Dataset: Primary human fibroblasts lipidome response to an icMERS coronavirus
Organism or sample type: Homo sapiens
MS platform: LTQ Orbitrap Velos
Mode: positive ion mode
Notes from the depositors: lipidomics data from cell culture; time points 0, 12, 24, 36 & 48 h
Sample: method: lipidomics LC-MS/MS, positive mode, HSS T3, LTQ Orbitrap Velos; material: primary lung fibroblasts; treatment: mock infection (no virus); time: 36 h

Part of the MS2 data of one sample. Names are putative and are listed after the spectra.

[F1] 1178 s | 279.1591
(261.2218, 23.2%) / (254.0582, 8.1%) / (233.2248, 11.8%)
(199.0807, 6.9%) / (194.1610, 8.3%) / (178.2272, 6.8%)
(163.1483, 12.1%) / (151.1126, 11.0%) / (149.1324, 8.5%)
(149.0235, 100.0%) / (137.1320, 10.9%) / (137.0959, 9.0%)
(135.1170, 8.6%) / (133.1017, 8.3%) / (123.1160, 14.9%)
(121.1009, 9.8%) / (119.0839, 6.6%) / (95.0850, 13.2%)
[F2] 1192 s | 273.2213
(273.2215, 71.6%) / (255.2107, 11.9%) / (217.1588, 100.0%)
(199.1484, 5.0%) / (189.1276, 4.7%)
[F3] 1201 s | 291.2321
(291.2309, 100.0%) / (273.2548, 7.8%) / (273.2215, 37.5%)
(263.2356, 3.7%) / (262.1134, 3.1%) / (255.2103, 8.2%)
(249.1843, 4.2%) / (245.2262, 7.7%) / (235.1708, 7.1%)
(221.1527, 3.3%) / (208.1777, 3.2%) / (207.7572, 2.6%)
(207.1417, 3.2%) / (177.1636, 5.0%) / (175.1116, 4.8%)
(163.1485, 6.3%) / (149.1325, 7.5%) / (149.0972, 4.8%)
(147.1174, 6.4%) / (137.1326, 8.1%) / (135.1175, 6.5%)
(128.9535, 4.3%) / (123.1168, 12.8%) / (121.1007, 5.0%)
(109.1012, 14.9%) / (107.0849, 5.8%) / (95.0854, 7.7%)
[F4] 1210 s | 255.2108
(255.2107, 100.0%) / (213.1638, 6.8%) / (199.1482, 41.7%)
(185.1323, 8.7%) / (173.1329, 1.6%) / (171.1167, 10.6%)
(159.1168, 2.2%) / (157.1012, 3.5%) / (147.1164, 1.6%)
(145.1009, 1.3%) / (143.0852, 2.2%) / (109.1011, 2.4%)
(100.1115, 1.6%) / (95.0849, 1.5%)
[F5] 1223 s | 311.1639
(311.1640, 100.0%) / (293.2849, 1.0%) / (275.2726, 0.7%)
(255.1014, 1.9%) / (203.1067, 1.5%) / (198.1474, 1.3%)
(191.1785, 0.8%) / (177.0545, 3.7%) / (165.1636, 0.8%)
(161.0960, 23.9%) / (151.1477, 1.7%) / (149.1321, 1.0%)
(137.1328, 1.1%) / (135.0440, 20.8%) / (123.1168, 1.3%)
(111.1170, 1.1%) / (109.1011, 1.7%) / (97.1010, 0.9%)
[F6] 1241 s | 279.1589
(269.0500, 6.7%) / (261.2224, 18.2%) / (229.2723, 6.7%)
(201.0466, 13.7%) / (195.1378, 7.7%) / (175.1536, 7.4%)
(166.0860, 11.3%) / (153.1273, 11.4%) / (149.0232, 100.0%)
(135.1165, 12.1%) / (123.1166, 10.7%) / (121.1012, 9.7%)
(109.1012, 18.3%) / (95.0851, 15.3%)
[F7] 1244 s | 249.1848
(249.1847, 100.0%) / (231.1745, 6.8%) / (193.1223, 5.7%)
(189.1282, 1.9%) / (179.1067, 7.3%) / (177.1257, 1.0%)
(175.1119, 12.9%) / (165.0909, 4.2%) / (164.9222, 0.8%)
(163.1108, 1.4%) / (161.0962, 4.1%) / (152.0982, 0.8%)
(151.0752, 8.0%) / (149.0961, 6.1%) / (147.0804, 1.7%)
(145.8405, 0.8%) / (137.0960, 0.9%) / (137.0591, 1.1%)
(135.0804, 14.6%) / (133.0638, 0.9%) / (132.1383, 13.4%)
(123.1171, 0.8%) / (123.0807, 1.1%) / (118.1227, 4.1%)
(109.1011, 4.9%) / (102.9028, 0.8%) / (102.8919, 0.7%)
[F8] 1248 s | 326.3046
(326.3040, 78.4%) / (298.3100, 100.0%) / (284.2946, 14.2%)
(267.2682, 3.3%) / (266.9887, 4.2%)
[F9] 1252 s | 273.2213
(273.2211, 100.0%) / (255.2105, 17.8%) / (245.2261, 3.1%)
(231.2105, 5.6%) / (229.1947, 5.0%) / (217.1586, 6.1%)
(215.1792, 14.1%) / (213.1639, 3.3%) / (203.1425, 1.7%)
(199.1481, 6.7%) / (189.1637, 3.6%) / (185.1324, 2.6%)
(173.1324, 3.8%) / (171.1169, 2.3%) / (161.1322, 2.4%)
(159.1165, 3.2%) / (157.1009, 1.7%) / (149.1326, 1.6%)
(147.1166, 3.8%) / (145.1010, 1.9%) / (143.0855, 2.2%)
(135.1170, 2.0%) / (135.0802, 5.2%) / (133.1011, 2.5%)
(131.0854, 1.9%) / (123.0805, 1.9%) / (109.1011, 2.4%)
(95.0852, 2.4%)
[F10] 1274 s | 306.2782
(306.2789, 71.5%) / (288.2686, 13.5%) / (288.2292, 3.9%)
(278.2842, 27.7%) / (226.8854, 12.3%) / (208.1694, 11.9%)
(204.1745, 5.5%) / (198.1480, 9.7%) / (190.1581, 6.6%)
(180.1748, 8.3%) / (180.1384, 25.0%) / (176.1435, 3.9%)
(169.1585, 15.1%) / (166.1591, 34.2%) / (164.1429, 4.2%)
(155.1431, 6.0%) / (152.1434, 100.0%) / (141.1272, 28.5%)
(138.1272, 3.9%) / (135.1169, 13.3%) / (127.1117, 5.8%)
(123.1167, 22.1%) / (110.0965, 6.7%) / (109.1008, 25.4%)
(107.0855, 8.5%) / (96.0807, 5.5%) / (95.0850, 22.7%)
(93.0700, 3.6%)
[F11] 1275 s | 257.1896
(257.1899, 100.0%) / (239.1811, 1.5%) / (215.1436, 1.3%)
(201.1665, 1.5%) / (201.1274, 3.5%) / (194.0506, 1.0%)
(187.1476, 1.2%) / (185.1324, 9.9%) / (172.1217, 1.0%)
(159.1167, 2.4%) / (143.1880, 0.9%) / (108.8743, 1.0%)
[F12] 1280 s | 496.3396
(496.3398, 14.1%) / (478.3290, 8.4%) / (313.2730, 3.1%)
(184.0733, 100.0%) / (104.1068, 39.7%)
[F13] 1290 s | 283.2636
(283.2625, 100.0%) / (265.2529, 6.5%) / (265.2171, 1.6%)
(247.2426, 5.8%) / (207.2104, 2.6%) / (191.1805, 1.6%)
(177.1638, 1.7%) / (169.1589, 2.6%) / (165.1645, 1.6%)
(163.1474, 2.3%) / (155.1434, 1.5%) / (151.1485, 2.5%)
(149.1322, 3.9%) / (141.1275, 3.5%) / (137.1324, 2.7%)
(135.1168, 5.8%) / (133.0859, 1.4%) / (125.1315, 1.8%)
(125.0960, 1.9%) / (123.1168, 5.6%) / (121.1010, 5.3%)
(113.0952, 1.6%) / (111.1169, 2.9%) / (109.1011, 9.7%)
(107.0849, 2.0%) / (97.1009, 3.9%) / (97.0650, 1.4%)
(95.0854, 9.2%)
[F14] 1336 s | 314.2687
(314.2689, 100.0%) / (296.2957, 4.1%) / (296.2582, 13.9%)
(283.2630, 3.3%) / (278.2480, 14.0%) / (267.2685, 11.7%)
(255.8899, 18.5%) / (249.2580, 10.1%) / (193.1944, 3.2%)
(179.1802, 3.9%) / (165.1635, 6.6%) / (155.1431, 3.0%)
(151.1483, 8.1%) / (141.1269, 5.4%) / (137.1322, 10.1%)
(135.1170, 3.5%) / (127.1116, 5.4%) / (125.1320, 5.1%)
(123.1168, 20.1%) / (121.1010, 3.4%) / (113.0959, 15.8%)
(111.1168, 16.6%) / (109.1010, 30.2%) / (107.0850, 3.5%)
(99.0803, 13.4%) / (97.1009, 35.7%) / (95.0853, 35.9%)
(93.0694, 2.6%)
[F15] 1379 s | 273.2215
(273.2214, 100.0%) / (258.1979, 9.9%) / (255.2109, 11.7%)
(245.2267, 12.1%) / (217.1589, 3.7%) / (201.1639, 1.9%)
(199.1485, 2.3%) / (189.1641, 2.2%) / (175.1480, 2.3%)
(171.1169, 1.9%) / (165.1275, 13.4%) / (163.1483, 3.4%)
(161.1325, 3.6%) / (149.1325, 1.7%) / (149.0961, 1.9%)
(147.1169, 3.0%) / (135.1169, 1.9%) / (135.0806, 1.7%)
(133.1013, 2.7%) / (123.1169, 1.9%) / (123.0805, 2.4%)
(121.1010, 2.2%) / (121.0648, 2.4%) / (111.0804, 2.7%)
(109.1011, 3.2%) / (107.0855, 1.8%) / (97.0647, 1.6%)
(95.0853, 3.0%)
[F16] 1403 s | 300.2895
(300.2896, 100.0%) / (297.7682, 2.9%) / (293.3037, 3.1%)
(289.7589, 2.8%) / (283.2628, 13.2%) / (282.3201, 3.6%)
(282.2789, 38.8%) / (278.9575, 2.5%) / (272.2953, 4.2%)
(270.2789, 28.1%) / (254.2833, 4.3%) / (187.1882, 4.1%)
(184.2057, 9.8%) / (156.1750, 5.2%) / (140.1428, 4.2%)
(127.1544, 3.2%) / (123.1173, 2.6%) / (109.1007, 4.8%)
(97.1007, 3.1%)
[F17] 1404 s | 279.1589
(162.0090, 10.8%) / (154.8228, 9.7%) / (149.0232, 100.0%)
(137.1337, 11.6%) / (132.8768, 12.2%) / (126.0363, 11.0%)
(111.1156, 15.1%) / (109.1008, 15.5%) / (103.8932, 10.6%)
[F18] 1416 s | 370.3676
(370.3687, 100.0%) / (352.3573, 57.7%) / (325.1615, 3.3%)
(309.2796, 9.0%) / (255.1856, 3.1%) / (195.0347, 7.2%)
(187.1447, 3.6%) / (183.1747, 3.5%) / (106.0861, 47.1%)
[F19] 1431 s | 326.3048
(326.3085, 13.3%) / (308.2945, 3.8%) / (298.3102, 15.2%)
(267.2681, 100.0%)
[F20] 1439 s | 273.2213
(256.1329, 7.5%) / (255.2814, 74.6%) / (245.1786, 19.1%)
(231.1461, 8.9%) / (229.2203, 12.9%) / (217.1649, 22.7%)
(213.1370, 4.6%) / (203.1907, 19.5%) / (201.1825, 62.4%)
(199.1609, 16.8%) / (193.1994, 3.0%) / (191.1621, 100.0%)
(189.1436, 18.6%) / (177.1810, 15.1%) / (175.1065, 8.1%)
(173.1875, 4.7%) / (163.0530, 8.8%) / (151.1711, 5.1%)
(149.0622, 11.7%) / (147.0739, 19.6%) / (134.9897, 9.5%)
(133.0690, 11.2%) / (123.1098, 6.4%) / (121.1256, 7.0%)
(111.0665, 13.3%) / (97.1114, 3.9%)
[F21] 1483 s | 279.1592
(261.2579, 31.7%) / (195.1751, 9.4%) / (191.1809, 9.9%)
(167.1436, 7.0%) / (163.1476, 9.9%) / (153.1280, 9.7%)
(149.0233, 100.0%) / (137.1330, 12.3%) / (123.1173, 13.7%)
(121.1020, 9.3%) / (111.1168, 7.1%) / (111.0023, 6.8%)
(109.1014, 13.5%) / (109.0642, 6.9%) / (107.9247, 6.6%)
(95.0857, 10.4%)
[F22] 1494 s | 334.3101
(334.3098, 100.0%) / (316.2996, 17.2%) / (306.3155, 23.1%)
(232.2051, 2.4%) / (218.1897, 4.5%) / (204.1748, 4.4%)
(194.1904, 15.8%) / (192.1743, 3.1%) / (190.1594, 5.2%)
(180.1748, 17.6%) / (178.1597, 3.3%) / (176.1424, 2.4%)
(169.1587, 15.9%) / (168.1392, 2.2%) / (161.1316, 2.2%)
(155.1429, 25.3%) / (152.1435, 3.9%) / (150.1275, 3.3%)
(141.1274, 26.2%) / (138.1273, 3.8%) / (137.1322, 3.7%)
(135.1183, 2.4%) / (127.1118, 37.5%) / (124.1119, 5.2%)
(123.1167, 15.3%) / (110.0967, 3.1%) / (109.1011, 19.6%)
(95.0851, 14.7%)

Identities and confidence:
F1 (279.1591): Ion C16H23O4+, likely [M+H]+ of C16H22O4; structure open. Likely class: Benzene and substituted derivatives. Estimated probability 0.92.
Fragment ions: m/z 163.1483 C12H19+ | m/z 151.1126 C10H15O+ | m/z 149.1324 C11H17+ | m/z 149.0235 C8H5O3+ | m/z 137.1320 C10H17+ | m/z 137.0959 C9H13O+ | m/z 135.1170 C10H15+ | m/z 133.1017 C10H13+ | m/z 123.1160 C9H15+ | m/z 121.1009 C9H13+ | m/z 95.0850 C7H11+
Ranked candidates for C16H22O4 [M+H]+: Dibutyl phthalate, CCCCOC(=O)c1ccccc1C(=O)OCCCC: 0.13 | Octyl hydrogen phthalate, CCCCCCCCOC(=O)c1ccccc1C(=O)O: 0.03 | not listed: 0.84
F2 (273.2213): Composition C19H29O+; not identified further.
Fragment ions: m/z 273.2215 precursor | m/z 255.2107 C19H27+ loss of H2O | m/z 217.1588 C15H21O+ loss of C4H8 | m/z 199.1484 C15H19+ loss of C4H10O | m/z 189.1276 C13H17O+ loss of C6H12
F3 (291.2321): Composition C19H31O2+; not identified further. Estimated probability 0.99.
Fragment ions: m/z 291.2309 precursor | m/z 273.2215 C19H29O+ loss of H2O | m/z 263.2356 C18H31O+ loss of CO | m/z 255.2103 C19H27+ loss of 2 H2O | m/z 249.1843 C16H25O2+ loss of C3H6 | m/z 245.2262 C18H29+ loss of CH2O2 | m/z 221.1527 C14H21O2+ loss of C5H10 | m/z 177.1636 C13H21+ | m/z 175.1116 C12H15O+ | m/z 163.1485 C12H19+ | m/z 149.1325 C11H17+ | m/z 147.1174 C11H15+ | m/z 137.1326 C10H17+ | m/z 135.1175 C10H15+ | m/z 123.1168 C9H15+ | m/z 121.1007 C9H13+ | m/z 109.1012 C8H13+ | m/z 107.0849 C8H11+ | m/z 95.0854 C7H11+
F4 (255.2108): Composition C19H27+; not identified further. Estimated probability 1.00.
Fragment ions: m/z 255.2107 precursor | m/z 213.1638 C16H21+ loss of C3H6 | m/z 199.1482 C15H19+ loss of C4H8 | m/z 185.1323 C14H17+ loss of C5H10 | m/z 171.1167 C13H15+ loss of C6H12 | m/z 159.1168 C12H15+ loss of C7H12 | m/z 157.1012 C12H13+ loss of C7H14 | m/z 143.0852 C11H11+ | m/z 109.1011 C8H13+
Ranked candidates: CC(C)c1ccc2c(c1)C(O)C1C(C)(C)CCCC21C as [M+H-H2O]+: 0.14 | 4,5,5,8,8-pentamethyl-1,2,3,4,6,7-hexahydroanthracen-1-ol, CC1CCC(O)c2cc3c(cc21)C(C)(C)CCC3(C)C as [M+H-H2O]+: 0.08 | 1,1,4a-trimethyl-7-propan-2-yl-3,4-dihydro-2H-fluorene, CC(C)c1ccc2c(c1)C=C1C(C)(C)CCCC12C as [M+H]+: 0.03 | not listed: 0.75
F5 (311.1639): Neutral formula C20H22O3 ([M+H]+); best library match Avobenzone, SMILES COc1ccc(C(=O)CC(=O)c2ccc(C(C)(C)C)cc2)cc1.
Fragment ions: m/z 311.1640 precursor | m/z 255.1014 C16H15O3+ (piece *c1ccc(C(=O)CC(=O)c2ccc(OC)cc2)cc1) | m/z 203.1067 C13H15O2+ (piece *C(=O)CC(=O)c1ccc(C(C)(C)C)cc1) | m/z 177.0545 C10H9O3+ (piece *C(=O)CC(=O)c1ccc(OC)cc1) | m/z 161.0960 C11H13O+ (piece *C(=O)c1ccc(C(C)(C)C)cc1) | m/z 149.1321 C11H17+ | m/z 137.1328 C10H17+ | m/z 135.0440 C8H7O2+ methylenedioxybenzyl or methoxybenzoyl | m/z 123.1168 C9H15+ | m/z 111.1170 C8H15+ | m/z 109.1011 C8H13+ | m/z 97.1010 C7H13+
F6 (279.1589): Ion C16H23O4+, likely [M+H]+ of C16H22O4; structure open. Likely class: Benzene and substituted derivatives. Estimated probability 0.97.
Fragment ions: m/z 195.1378 C12H19O2+ loss of C4H4O2 | m/z 153.1273 C10H17O+ | m/z 149.0232 C8H5O3+ | m/z 135.1165 C10H15+ | m/z 123.1166 C9H15+ | m/z 121.1012 C9H13+ | m/z 109.1012 C8H13+ | m/z 95.0851 C7H11+
Ranked candidates for C16H22O4 [M+H]+: Dibutyl phthalate, CCCCOC(=O)c1ccccc1C(=O)OCCCC: 0.30 | Diisobutyl phthalate, CC(C)COC(=O)c1ccccc1C(=O)OCC(C)C: 0.05 | not listed: 0.65
F7 (249.1848): Ion C16H25O2+, likely [M+H]+ of C16H24O2; structure open.
Fragment ions: m/z 249.1847 precursor | m/z 231.1745 C16H23O+ loss of H2O | m/z 193.1223 C12H17O2+ loss of C4H8 | m/z 189.1282 C13H17O+ loss of C3H8O | m/z 179.1067 C11H15O2+ loss of C5H10 | m/z 175.1119 C12H15O+ loss of C4H10O | m/z 165.0909 C10H13O2+ loss of C6H12 | m/z 163.1108 C11H15O+ loss of C5H10O | m/z 161.0962 C11H13O+ loss of C5H12O | m/z 151.0752 C9H11O2+ loss of C7H14 | m/z 149.0961 C10H13O+ | m/z 147.0804 C10H11O+ | m/z 137.0960 C9H13O+ | m/z 137.0591 C8H9O2+ | m/z 135.0804 C9H11O+ | m/z 133.0638 C9H9O+ | m/z 123.1171 C9H15+ | m/z 123.0807 C8H11O+ | m/z 109.1011 C8H13+
F8 (326.3046): Composition C20H40NO2+; not identified further. Estimated probability 1.00.
Fragment ions: m/z 326.3040 precursor | m/z 298.3100 C19H40NO+ loss of CO | m/z 284.2946 C18H38NO+ loss of C2H2O
F9 (273.2213): Composition C19H29O+; not identified further. Estimated probability 1.00.
Fragment ions: m/z 273.2211 precursor | m/z 255.2105 C19H27+ loss of H2O | m/z 245.2261 C18H29+ loss of CO | m/z 231.2105 C17H27+ loss of C2H2O | m/z 229.1947 C17H25+ loss of C2H4O | m/z 217.1586 C15H21O+ loss of C4H8 | m/z 215.1792 C16H23+ loss of C3H6O | m/z 213.1639 C16H21+ loss of C3H8O | m/z 203.1425 C14H19O+ loss of C5H10 | m/z 199.1481 C15H19+ loss of C4H10O | m/z 189.1637 C14H21+ loss of C5H8O | m/z 185.1324 C14H17+ loss of C5H12O | m/z 173.1324 C13H17+ | m/z 171.1169 C13H15+ | m/z 161.1322 C12H17+ | m/z 159.1165 C12H15+ | m/z 157.1009 C12H13+ | m/z 149.1326 C11H17+ | m/z 147.1166 C11H15+ | m/z 145.1010 C11H13+ | m/z 143.0855 C11H11+ | m/z 135.1170 C10H15+ | m/z 135.0802 C9H11O+ | m/z 133.1011 C10H13+ | m/z 131.0854 C10H11+ | m/z 123.0805 C8H11O+ | m/z 109.1011 C8H13+ | m/z 95.0852 C7H11+
F10 (306.2782): Composition C20H36NO+; not identified further. Estimated probability 0.99.
Fragment ions: m/z 306.2789 precursor | m/z 288.2686 C20H34N+ loss of H2O | m/z 278.2842 C19H36N+ loss of CO | m/z 208.1694 C13H22NO+ loss of C7H14 | m/z 204.1745 C14H22N+ | m/z 190.1581 C13H20N+ | m/z 180.1748 C12H22N+ | m/z 180.1384 C11H18NO+ | m/z 169.1585 C11H21O+ | m/z 166.1591 C11H20N+ | m/z 164.1429 C11H18N+ | m/z 155.1431 C10H19O+ | m/z 152.1434 C10H18N+ | m/z 141.1272 C9H17O+ | m/z 135.1169 C10H15+ | m/z 127.1117 C8H15O+ | m/z 123.1167 C9H15+ | m/z 110.0965 C7H12N+ | m/z 109.1008 C8H13+ | m/z 107.0855 C8H11+ | m/z 96.0807 C6H10N+ | m/z 95.0850 C7H11+
F11 (257.1896): Composition C18H25O+; not identified further. Estimated probability 0.99.
Fragment ions: m/z 257.1899 precursor | m/z 215.1436 C15H19O+ loss of C3H6 | m/z 201.1274 C14H17O+ loss of C4H8 | m/z 187.1476 C14H19+ loss of C4H6O | m/z 185.1324 C14H17+ loss of C4H8O | m/z 159.1167 C12H15+ loss of C6H10O
F12 (496.3396): [M+H]+ of LPC 16:0, C24H50NO7P (rule-based lipid annotation).
Fragment ions: m/z 496.3398 precursor | m/z 478.3290 C24H49NO6P+ loss of H2O | m/z 184.0733 C5H15NO4P+ | m/z 104.1068 C5H14NO+
F13 (283.2636): Ion C18H35O2+, likely [M+H]+ of C18H34O2; structure open. Estimated probability 0.92.
Fragment ions: m/z 283.2625 precursor | m/z 265.2529 C18H33O+ loss of H2O | m/z 247.2426 C18H31+ loss of 2 H2O | m/z 207.2104 C15H27+ loss of C3H8O2 | m/z 169.1589 C11H21O+ | m/z 165.1645 C12H21+ | m/z 155.1434 C10H19O+ | m/z 151.1485 C11H19+ | m/z 149.1322 C11H17+ | m/z 141.1275 C9H17O+ | m/z 137.1324 C10H17+ | m/z 135.1168 C10H15+ | m/z 125.1315 C9H17+ | m/z 125.0960 C8H13O+ | m/z 123.1168 C9H15+ | m/z 121.1010 C9H13+ | m/z 113.0952 C7H13O+ | m/z 111.1169 C8H15+ | m/z 109.1011 C8H13+ | m/z 107.0849 C8H11+ | m/z 97.1009 C7H13+ | m/z 97.0650 C6H9O+ | m/z 95.0854 C7H11+
F14 (314.2687): Ion C18H36NO3+, likely [M+H]+ of C18H35NO3; structure open.
Fragment ions: m/z 314.2689 precursor | m/z 296.2582 C18H34NO2+ loss of H2O | m/z 278.2480 C18H32NO+ loss of 2 H2O | m/z 193.1944 C14H25+ | m/z 179.1802 C13H23+ | m/z 165.1635 C12H21+ | m/z 155.1431 C10H19O+ | m/z 151.1483 C11H19+ | m/z 141.1269 C9H17O+ | m/z 137.1322 C10H17+ | m/z 135.1170 C10H15+ | m/z 127.1116 C8H15O+ | m/z 125.1320 C9H17+ | m/z 123.1168 C9H15+ | m/z 121.1010 C9H13+ | m/z 113.0959 C7H13O+ | m/z 111.1168 C8H15+ | m/z 109.1010 C8H13+ | m/z 107.0850 C8H11+ | m/z 99.0803 C6H11O+ | m/z 97.1009 C7H13+ | m/z 95.0853 C7H11+ | m/z 93.0694 C7H9+
F15 (273.2215): Composition C19H29O+; not identified further.
Fragment ions: m/z 273.2214 precursor | m/z 258.1979 C18H26O+• | m/z 255.2109 C19H27+ loss of H2O | m/z 245.2267 C18H29+ loss of CO | m/z 217.1589 C15H21O+ loss of C4H8 | m/z 201.1639 C15H21+ loss of C4H8O | m/z 199.1485 C15H19+ loss of C4H10O | m/z 189.1641 C14H21+ loss of C5H8O | m/z 175.1480 C13H19+ loss of C6H10O | m/z 171.1169 C13H15+ | m/z 165.1275 C11H17O+ | m/z 163.1483 C12H19+ | m/z 161.1325 C12H17+ | m/z 149.1325 C11H17+ | m/z 149.0961 C10H13O+ | m/z 147.1169 C11H15+ | m/z 135.1169 C10H15+ | m/z 135.0806 C9H11O+ | m/z 133.1013 C10H13+ | m/z 123.1169 C9H15+ | m/z 123.0805 C8H11O+ | m/z 121.1010 C9H13+ | m/z 121.0648 C8H9O+ | m/z 111.0804 C7H11O+ | m/z 109.1011 C8H13+ | m/z 107.0855 C8H11+ | m/z 97.0647 C6H9O+ | m/z 95.0853 C7H11+
F16 (300.2895): Ion C18H38NO2+, likely [M+H]+ of C18H37NO2; structure open. Estimated probability 0.96.
Fragment ions: m/z 300.2896 precursor | m/z 283.2628 C18H35O2+ loss of NH3 | m/z 282.2789 C18H36NO+ loss of H2O | m/z 272.2953 C17H38NO+ loss of CO | m/z 270.2789 C17H36NO+ loss of CH2O | m/z 254.2833 C17H36N+ loss of CH2O2 | m/z 184.2057 C12H26N+ | m/z 156.1750 C10H22N+ | m/z 140.1428 C9H18N+ | m/z 123.1173 C9H15+ | m/z 109.1007 C8H13+ | m/z 97.1007 C7H13+
Ranked candidates for C18H37NO2 [M+H]+: Palmitoylethanolamide, CCCCCCCCCCCCCCCC(=O)NCCO: 0.30 | not listed: 0.70
F17 (279.1589): Ion C16H23O4+, likely [M+H]+ of C16H22O4; structure open. Likely class: Benzene and substituted derivatives. Estimated probability 0.97.
Fragment ions: m/z 149.0232 C8H5O3+ | m/z 109.1008 C8H13+
Ranked candidates for C16H22O4 [M+H]+: Dibutyl phthalate, CCCCOC(=O)c1ccccc1C(=O)OCCCC: 0.35 | not listed: 0.65
F18 (370.3676): Composition C23H48NO2+; not identified further. Estimated probability 1.00.
Fragment ions: m/z 370.3687 precursor | m/z 352.3573 C23H46NO+ loss of H2O | m/z 183.1747 C12H23O+ | m/z 106.0861 C4H12NO2+
F19 (326.3048): Ion C20H40NO2+, likely [M+H]+ of C20H39NO2; structure open. Estimated probability 0.74.
Fragment ions: m/z 326.3085 precursor | m/z 298.3102 C19H40NO+ loss of CO | m/z 267.2681 C18H35O+ loss of C2H5NO
Ranked candidates for C20H39NO2 [M+H]+: N-(2-oxoethyl)octadecanamide, CCCCCCCCCCCCCCCCCC(=O)NCC=O: 0.26 | not listed: 0.74
F20 (273.2213): Unassigned.
F21 (279.1592): Ion C16H23O4+, likely [M+H]+ of C16H22O4; structure open. Likely class: Benzene and substituted derivatives. Estimated probability 0.94.
Fragment ions: m/z 195.1751 C13H23O+ loss of C3O3 | m/z 167.1436 C11H19O+ | m/z 163.1476 C12H19+ | m/z 153.1280 C10H17O+ | m/z 149.0233 C8H5O3+ | m/z 137.1330 C10H17+ | m/z 123.1173 C9H15+ | m/z 121.1020 C9H13+ | m/z 111.1168 C8H15+ | m/z 109.1014 C8H13+ | m/z 109.0642 C7H9O+ | m/z 95.0857 C7H11+
Ranked candidates for C16H22O4 [M+H]+: Dibutyl phthalate, CCCCOC(=O)c1ccccc1C(=O)OCCCC: 0.15 | Diisobutyl phthalate, CC(C)COC(=O)c1ccccc1C(=O)OCC(C)C: 0.09 | MEHP, CCCCC(CC)COC(=O)c1ccccc1C(=O)O: 0.05 | not listed: 0.71
F22 (334.3101): Composition C22H40NO+; not identified further.
Fragment ions: m/z 334.3098 precursor | m/z 316.2996 C22H38N+ loss of H2O | m/z 306.3155 C21H40N+ loss of CO | m/z 232.2051 C16H26N+ | m/z 218.1897 C15H24N+ | m/z 204.1748 C14H22N+ | m/z 194.1904 C13H24N+ | m/z 192.1743 C13H22N+ | m/z 190.1594 C13H20N+ | m/z 180.1748 C12H22N+ | m/z 178.1597 C12H20N+ | m/z 176.1424 C12H18N+ | m/z 169.1587 C11H21O+ | m/z 168.1392 C10H18NO+ | m/z 161.1316 C12H17+ | m/z 155.1429 C10H19O+ | m/z 152.1435 C10H18N+ | m/z 150.1275 C10H16N+ | m/z 141.1274 C9H17O+ | m/z 138.1273 C9H16N+ | m/z 137.1322 C10H17+ | m/z 127.1118 C8H15O+ | m/z 124.1119 C8H14N+ | m/z 123.1167 C9H15+ | m/z 110.0967 C7H12N+ | m/z 109.1011 C8H13+ | m/z 95.0851 C7H11+
